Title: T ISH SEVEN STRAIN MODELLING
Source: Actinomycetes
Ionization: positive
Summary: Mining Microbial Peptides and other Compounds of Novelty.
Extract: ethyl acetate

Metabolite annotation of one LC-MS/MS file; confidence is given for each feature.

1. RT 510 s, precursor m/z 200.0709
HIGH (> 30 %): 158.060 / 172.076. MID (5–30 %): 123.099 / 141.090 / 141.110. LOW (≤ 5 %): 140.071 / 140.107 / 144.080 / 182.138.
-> Composition C12H10NO2+; not identified further. (p = 0.95).
Annotated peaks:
144.080 C10H10N+ (loss of C2O2)
158.060 C10H8NO+ (loss of C2H2O)
172.076 C11H10NO+ (loss of CO)

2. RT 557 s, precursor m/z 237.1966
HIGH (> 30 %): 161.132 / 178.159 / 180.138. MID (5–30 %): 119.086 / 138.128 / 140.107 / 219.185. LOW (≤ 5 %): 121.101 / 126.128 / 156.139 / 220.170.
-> Tentative composition C14H25N2O+. (p = 0.52).
Annotated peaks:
119.086 C9H11+
121.101 C9H13+
138.128 C9H16N+ (loss of C5H9NO)
156.139 C9H18NO+ (loss of C5H7N)
161.132 C12H17+ (loss of C2H8N2O)
178.159 C12H20N+ (loss of C2H5NO)
180.138 C11H18NO+ (loss of C3H7N)
219.185 C14H23N2+ (loss of H2O)
220.170 C14H22NO+ (loss of NH3)

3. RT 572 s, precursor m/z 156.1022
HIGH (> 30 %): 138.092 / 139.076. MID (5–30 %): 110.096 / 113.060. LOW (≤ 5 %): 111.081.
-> Likely formula C8H13NO2 ([M+H]+, ion C8H14NO2+). (p = 0.94).
Annotated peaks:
110.096 C7H12N+ (loss of CH2O2)
111.081 C7H11O+ (loss of CH3NO)
113.060 C6H9O2+ (loss of C2H5N)
138.092 C8H12NO+ (loss of H2O)
139.076 C8H11O2+ (loss of NH3)

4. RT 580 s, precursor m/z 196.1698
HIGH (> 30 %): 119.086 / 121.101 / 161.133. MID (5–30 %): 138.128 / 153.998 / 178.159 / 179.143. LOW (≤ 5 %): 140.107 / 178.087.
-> Composition C12H22NO+; not identified further. (p = 0.99).
Annotated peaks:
119.086 C9H11+ (loss of C3H11NO)
121.101 C9H13+ (loss of C3H9NO)
138.128 C9H16N+ (loss of C3H6O)
161.133 C12H17+ (loss of H2O + NH3)
178.159 C12H20N+ (loss of H2O)
179.143 C12H19O+ (loss of NH3)

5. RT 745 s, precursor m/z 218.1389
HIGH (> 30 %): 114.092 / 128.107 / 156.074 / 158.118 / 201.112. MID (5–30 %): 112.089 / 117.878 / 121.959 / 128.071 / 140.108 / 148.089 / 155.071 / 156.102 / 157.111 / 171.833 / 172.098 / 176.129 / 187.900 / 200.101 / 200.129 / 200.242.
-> Composition C10H20NO4+; not identified further. (p = 0.99).
Annotated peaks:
114.092 C6H12NO+
128.071 C6H10NO2+ (loss of C4H10O2)
128.107 C7H14NO+ (loss of C3H6O3)
155.071 C8H11O3+ (loss of C2H9NO)
156.102 C8H14NO2+ (loss of C2H6O2)
158.118 C8H16NO2+ (loss of C2H4O2)
172.098 C8H14NO3+ (loss of C2H6O)
176.129 C8H18NO3+ (loss of C2H2O)
200.129 C10H18NO3+ (loss of H2O)
201.112 C10H17O4+ (loss of NH3)

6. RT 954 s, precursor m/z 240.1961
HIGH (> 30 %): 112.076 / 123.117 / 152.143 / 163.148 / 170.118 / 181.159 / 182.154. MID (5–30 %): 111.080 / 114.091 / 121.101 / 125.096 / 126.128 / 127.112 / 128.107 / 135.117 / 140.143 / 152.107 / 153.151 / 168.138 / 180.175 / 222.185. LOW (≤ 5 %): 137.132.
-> Composition C14H26NO2+; not identified further. (p = 0.95).
Annotated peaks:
111.080 C7H11O+
112.076 C6H10NO+
114.091 C6H12NO+
121.101 C9H13+
123.117 C9H15+
125.096 C8H13O+
126.128 C8H16N+
127.112 C8H15O+
128.107 C7H14NO+
135.117 C10H15+
137.132 C10H17+
140.143 C9H18N+
152.107 C9H14NO+ (loss of C5H12O)
152.143 C10H18N+ (loss of C4H8O2)
163.148 C12H19+ (loss of C2H7NO2)
168.138 C10H18NO+ (loss of C4H8O)
170.118 C9H16NO2+ (loss of C5H10)
180.175 C12H22N+ (loss of C2H4O2)
181.159 C12H21O+ (loss of C2H5NO)
182.154 C11H20NO+ (loss of C3H6O)
222.185 C14H24NO+ (loss of H2O)

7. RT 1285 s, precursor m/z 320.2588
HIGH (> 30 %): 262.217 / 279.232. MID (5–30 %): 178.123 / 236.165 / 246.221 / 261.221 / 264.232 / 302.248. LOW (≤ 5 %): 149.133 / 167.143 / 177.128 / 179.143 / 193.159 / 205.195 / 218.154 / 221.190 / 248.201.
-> Composition C20H34NO2+; not identified further. (p = 0.99).
Annotated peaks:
149.133 C11H17+
178.123 C11H16NO+
179.143 C12H19O+
221.190 C15H25O+ (loss of C5H9NO)
236.165 C14H22NO2+ (loss of C6H12)
246.221 C17H28N+ (loss of C3H6O2)
248.201 C16H26NO+ (loss of C4H8O)
261.221 C18H29O+ (loss of C2H5NO)
262.217 C17H28NO+ (loss of C3H6O)
264.232 C17H30NO+ (loss of C3H4O)
279.232 C18H31O2+ (loss of C2H3N)
302.248 C20H32NO+ (loss of H2O)
